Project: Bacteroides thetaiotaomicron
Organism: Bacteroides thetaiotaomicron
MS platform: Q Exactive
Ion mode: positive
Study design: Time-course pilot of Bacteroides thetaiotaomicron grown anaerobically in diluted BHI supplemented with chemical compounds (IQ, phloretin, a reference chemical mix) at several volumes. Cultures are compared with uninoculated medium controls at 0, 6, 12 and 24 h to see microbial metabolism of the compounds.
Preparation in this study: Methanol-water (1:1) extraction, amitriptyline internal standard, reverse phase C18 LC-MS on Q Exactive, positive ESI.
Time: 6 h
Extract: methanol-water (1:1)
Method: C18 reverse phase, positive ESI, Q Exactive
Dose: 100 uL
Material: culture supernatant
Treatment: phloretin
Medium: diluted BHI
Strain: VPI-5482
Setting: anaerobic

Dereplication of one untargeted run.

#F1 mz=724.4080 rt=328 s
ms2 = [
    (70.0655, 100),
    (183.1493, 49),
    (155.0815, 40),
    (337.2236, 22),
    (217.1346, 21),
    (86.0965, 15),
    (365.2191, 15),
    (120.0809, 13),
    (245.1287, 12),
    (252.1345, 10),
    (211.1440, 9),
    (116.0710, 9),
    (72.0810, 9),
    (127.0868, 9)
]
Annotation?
Likely formula C37H53N7O8 ([M+H]+, ion C37H54N7O8+). Likely class: Polypeptides. Confidence 0.98.
Annotated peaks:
70.0655: C4H8N+
72.0810: C4H10N+
86.0965: C5H12N+
116.0710: C5H10NO2+
120.0809: C8H10N+
127.0868: C6H11N2O+
155.0815: C7H11N2O2+
183.1493: C10H19N2O+
211.1440: C11H19N2O2+
217.1346: C13H17N2O+
245.1287: C14H17N2O2+
252.1345: C12H18N3O3+
Candidates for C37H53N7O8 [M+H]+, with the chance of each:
CCC(C)C(NC(=O)C1CCCN1C(=O)CNC(=O)C1CCCN1C(=O)C(Cc1ccccc1)NC(=O)C1CCCN1)C(=O)N1CCCC1C(=O)O (in silico): 9%
CC(C)CC(NC(=O)C1CCCN1C(=O)CNC(=O)C1CCCN1C(=O)C(Cc1ccccc1)NC(=O)C1CCCN1)C(=O)N1CCCC1C(=O)O (in silico): 3%
not listed: 88%

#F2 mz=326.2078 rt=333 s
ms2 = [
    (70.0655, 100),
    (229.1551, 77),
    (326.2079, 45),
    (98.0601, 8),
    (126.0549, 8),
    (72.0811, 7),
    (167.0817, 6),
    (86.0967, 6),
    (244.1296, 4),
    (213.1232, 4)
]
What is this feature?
The ion is C16H28N3O4+. Confidence 1.00.
Annotated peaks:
70.0655: C4H8N+
72.0811: C4H10N+
86.0967: C5H12N+
98.0601: C5H8NO+
126.0549: C6H8NO2+
167.0817: C8H11N2O2+
229.1551: C11H21N2O3+
244.1296: C10H18N3O4+
326.2079: C16H28N3O4+ (precursor)

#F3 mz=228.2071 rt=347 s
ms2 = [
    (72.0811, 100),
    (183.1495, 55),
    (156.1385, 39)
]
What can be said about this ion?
The ion is C12H26N3O+. Confidence 0.92.
Annotated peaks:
72.0811: C4H10N+
156.1385: C9H18NO+
183.1495: C10H19N2O+

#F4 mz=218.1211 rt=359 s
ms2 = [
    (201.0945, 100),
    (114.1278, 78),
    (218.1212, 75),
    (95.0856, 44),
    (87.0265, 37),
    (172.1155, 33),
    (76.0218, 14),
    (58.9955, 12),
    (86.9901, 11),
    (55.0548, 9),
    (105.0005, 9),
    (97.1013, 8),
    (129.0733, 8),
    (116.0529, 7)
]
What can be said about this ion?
Likely formula C10H19NO2S ([M+H]+, ion C10H20NO2S+). Confidence 1.00.
Annotated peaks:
55.0548: C4H7+
58.9955: C2H3S+
76.0218: C2H6NS+
86.9901: C3H3OS+
87.0265: C4H7S+
95.0856: C7H11+
97.1013: C7H13+
105.0005: C3H5O2S+
114.1278: C7H16N+
116.0529: C5H10NS+
129.0733: C7H13S+
172.1155: C9H18NS+
201.0945: C10H17O2S+
218.1212: C10H20NO2S+ (precursor)
Candidates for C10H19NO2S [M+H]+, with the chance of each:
2-hexyl-1,3-thiazolidine-4-carboxylic acid, CCCCCCC1NC(C(=O)O)CS1: 38%
not listed: 62%

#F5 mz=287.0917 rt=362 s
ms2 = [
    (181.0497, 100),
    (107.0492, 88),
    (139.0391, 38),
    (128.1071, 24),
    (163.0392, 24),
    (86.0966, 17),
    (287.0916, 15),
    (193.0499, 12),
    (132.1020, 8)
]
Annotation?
Putatively Sakuranetin (C16H14O5, [M+H]+): COc1cc(O)c2c(c1)OC(c1ccc(O)cc1)CC2=O.
Annotated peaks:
107.0492: C7H7O+
139.0391: C7H7O3+
163.0392: C9H7O3+
181.0497: C9H9O4+
193.0499: C10H9O4+ from *C1CC(=O)c2c(O)cc(OC)cc2O1
287.0916: C16H15O5+ (precursor)

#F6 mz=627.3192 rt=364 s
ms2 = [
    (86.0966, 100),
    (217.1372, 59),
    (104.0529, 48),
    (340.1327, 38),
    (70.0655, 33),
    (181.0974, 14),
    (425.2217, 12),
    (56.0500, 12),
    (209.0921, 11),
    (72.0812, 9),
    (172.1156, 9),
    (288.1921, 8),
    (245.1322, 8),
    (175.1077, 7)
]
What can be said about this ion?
Likely formula C28H46N6O8S ([M+H]+, ion C28H47N6O8S+). Likely class: Polypeptides. Confidence 0.98.
Annotated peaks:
56.0500: C3H6N+
70.0655: C4H8N+
72.0812: C4H10N+
86.0966: C5H12N+
104.0529: C4H10NS+
172.1156: C9H18NS+
175.1077: C7H15N2O3+
181.0974: C9H13N2O2+
209.0921: C10H13N2O3+
217.1372: C10H21N2OS+
288.1921: C13H26N3O4+
Candidates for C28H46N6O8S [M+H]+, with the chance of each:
CCC(C)C(NC(=O)C(CCSC)NC(=O)C1CCCN1C(=O)C1CCC(=O)N1)C(=O)NCC(=O)NC(C(=O)O)C(C)C (in silico): 18%
not listed: 82%

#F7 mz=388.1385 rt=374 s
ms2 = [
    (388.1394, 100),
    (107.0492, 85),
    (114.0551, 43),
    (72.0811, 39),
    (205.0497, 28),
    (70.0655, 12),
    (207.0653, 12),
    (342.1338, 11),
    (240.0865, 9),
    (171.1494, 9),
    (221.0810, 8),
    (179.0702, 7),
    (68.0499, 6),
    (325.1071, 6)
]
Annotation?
Likely formula C20H21NO7 ([M+H]+, ion C20H22NO7+). Confidence 0.93.
Annotated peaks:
68.0499: C4H6N+
70.0655: C4H8N+
72.0811: C4H10N+
107.0492: C7H7O+
114.0551: C5H8NO2+
179.0702: C10H11O3+
205.0497: C11H9O4+
207.0653: C11H11O4+
221.0810: C12H13O4+
240.0865: C11H14NO5+
325.1071: C19H17O5+
342.1338: C19H20NO5+
388.1394: C20H22NO7+ (precursor)

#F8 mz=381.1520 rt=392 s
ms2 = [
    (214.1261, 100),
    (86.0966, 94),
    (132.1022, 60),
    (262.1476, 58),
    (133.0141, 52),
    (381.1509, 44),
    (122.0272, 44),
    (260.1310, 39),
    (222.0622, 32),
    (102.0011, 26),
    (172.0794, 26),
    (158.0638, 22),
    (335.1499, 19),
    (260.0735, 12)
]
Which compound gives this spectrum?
Likely formula C15H28N2O5S2 ([M+H]+, ion C15H29N2O5S2+). Likely class: Carboxylic acids and derivatives. Confidence 0.99.
Annotated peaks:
86.0966: C5H12N+
102.0011: C3H4NOS+
122.0272: C3H8NO2S+
132.1022: C6H14NO2+
158.0638: C7H12NOS+
172.0794: C8H14NOS+
214.1261: C11H20NOS+
222.0622: C8H16NO2S2+
260.1310: C12H22NO3S+
262.1476: C12H24NO3S+
381.1509: C15H29N2O5S2+ (precursor)

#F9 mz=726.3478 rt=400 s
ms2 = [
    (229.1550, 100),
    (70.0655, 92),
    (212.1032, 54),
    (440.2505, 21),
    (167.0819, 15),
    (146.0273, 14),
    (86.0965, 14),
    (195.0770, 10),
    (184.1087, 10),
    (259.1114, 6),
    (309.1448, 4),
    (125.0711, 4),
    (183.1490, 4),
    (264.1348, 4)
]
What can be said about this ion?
Likely formula C32H51N7O10S ([M+H]+, ion C32H52N7O10S+). Confidence 0.94.
Annotated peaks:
70.0655: C4H8N+
86.0965: C5H12N+
125.0711: C6H9N2O+
146.0273: C5H8NO2S+
167.0819: C8H11N2O2+
184.1087: C8H14N3O2+
195.0770: C9H11N2O3+
212.1032: C9H14N3O3+
229.1550: C11H21N2O3+

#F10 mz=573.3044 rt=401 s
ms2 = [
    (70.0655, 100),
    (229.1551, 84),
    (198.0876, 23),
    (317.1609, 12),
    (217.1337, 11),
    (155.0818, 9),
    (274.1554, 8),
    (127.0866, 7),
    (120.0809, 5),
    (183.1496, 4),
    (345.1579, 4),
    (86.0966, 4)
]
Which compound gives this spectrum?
Likely formula C28H40N6O7 ([M+H]+, ion C28H41N6O7+). Confidence 0.96.
Annotated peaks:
70.0655: C4H8N+
120.0809: C8H10N+
127.0866: C6H11N2O+
155.0818: C7H11N2O2+
183.1496: C10H19N2O+
198.0876: C8H12N3O3+
217.1337: C13H17N2O+
229.1551: C11H21N2O3+
274.1554: C15H20N3O2+

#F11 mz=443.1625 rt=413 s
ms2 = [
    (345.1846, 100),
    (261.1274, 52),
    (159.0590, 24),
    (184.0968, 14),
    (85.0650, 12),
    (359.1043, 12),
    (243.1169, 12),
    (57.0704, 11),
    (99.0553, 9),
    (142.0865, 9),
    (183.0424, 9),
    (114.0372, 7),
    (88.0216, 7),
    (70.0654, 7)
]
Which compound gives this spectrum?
Likely formula C16H31N2O8PS ([M+H]+, ion C16H32N2O8PS+). Likely class: Carboxylic acids and derivatives. Confidence 0.92.
Annotated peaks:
57.0704: C4H9+
70.0654: C4H8N+
85.0650: C5H9O+
88.0216: C3H6NS+
99.0553: C4H7N2O+
114.0372: C5H8NS+
142.0865: C7H12NO2+
159.0590: C6H11N2OS+
183.0424: C5H12O5P+
184.0968: C9H14NO3+
261.1274: C11H21N2O3S+
345.1846: C16H29N2O4S+
359.1043: C11H24N2O7PS+

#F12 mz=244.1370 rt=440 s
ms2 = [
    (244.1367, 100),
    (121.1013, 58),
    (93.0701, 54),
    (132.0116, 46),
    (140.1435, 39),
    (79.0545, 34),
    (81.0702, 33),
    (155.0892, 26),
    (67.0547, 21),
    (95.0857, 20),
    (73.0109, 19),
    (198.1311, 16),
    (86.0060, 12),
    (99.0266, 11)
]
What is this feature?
The ion is C12H22NO2S+. Likely class: Carboxylic acids and derivatives. Confidence 0.98.
Annotated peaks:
67.0547: C5H7+
73.0109: C3H5S+
79.0545: C6H7+
81.0702: C6H9+
86.0060: C3H4NS+
93.0701: C7H9+
95.0857: C7H11+
99.0266: C5H7S+
121.1013: C9H13+
132.0116: C4H6NO2S+
140.1435: C9H18N+
155.0892: C9H15S+
198.1311: C11H20NS+
244.1367: C12H22NO2S+ (precursor)

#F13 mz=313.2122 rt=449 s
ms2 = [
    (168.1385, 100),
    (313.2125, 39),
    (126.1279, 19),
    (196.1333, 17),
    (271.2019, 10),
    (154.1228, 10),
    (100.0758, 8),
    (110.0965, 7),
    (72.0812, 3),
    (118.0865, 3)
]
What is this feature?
Ion formula probably C16H29N2O4+. Confidence 0.66.
Annotated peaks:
100.0758: C5H10NO+
110.0965: C7H12N+
126.1279: C8H16N+
154.1228: C9H16NO+
168.1385: C10H18NO+
196.1333: C11H18NO2+
271.2019: C14H27N2O3+
313.2125: C16H29N2O4+ (precursor)

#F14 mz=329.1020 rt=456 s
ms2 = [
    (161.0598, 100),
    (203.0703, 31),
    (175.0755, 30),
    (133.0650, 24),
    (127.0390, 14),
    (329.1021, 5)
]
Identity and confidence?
The ion is C18H17O6+. Confidence 0.99.
Annotated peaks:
127.0390: C6H7O3+
133.0650: C9H9O+
161.0598: C10H9O2+
175.0755: C11H11O2+
203.0703: C12H11O3+
329.1021: C18H17O6+ (precursor)

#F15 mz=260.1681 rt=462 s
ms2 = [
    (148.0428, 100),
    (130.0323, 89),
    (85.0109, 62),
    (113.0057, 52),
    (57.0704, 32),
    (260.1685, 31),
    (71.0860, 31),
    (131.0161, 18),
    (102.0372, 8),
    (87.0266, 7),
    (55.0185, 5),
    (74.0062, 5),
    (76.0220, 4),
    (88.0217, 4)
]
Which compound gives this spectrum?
Likely formula C13H25NO2S ([M+H]+, ion C13H26NO2S+). Confidence 0.73.
Annotated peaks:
55.0185: C3H3O+
57.0704: C4H9+
71.0860: C5H11+
74.0062: C2H4NS+
85.0109: C4H5S+
87.0266: C4H7S+
102.0372: C4H8NS+
113.0057: C5H5OS+
130.0323: C5H8NOS+
131.0161: C5H7O2S+
148.0428: C5H10NO2S+
260.1685: C13H26NO2S+ (precursor)

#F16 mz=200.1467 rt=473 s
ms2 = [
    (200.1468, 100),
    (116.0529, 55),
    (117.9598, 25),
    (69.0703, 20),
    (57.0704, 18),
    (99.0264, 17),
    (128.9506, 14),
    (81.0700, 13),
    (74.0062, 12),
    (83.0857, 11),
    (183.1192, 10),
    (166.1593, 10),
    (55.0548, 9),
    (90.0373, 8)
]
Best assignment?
The ion is C11H22NS+. Confidence 0.96.
Annotated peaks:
55.0548: C4H7+
57.0704: C4H9+
69.0703: C5H9+
74.0062: C2H4NS+
81.0700: C6H9+
83.0857: C6H11+
90.0373: C3H8NS+
99.0264: C5H7S+
116.0529: C5H10NS+
166.1593: C11H20N+
200.1468: C11H22NS+ (precursor)

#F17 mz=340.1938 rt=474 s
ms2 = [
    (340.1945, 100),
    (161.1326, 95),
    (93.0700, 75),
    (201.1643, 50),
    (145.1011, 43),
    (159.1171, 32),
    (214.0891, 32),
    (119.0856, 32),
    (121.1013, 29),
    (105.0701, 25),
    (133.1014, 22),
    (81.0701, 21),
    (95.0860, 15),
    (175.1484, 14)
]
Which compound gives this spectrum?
The ion is C18H30NO3S+. Confidence 0.99.
Annotated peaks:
81.0701: C6H9+
93.0700: C7H9+
95.0860: C7H11+
105.0701: C8H9+
119.0856: C9H11+
121.1013: C9H13+
133.1014: C10H13+
145.1011: C11H13+
159.1171: C12H15+
161.1326: C12H17+
175.1484: C13H19+
201.1643: C15H21+
214.0891: C10H16NO2S+
340.1945: C18H30NO3S+ (precursor)

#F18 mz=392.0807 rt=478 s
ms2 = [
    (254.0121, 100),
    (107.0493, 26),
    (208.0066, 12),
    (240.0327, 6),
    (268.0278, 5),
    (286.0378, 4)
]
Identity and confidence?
Ion formula probably C18H18NO7S+. Confidence 0.52.
Annotated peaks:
107.0493: C7H7O+
208.0066: C9H6NO3S+
240.0327: C10H10NO4S+
254.0121: C10H8NO5S+
268.0278: C11H10NO5S+
286.0378: C11H12NO6S+

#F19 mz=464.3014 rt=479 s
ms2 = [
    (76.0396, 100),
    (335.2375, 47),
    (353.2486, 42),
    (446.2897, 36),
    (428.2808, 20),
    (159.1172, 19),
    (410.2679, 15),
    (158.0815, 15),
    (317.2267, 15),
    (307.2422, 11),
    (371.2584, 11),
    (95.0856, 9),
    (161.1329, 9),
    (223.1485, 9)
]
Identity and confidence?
Level 3: related to the [M+H-H2O]+ ion of glycohyocholic acid, CC(CCC(=O)NCC(=O)O)C1CCC2C3C(O)C(O)C4CC(O)CCC4(C)C3CCC12C, with +O (+15.9949 Da). That gives C26H42NO6+. The link is tentative.
Annotated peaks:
76.0396: C2H6NO2+
95.0856: C7H11+
158.0815: C7H12NO3+
159.1172: C12H15+
161.1329: C12H17+
223.1485: C17H19+
335.2375: C24H31O+
353.2486: C24H33O2+
371.2584: C24H35O3+
428.2808: C26H38NO4+
446.2897: C26H40NO5+

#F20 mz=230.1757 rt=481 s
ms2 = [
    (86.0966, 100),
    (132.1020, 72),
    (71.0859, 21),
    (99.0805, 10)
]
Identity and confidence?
Likely formula C12H23NO3 ([M+H]+, ion C12H24NO3+). Likely class: Carboxylic acids and derivatives. Confidence 0.98.
Annotated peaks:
71.0859: C5H11+
86.0966: C5H12N+
99.0805: C6H11O+
132.1020: C6H14NO2+
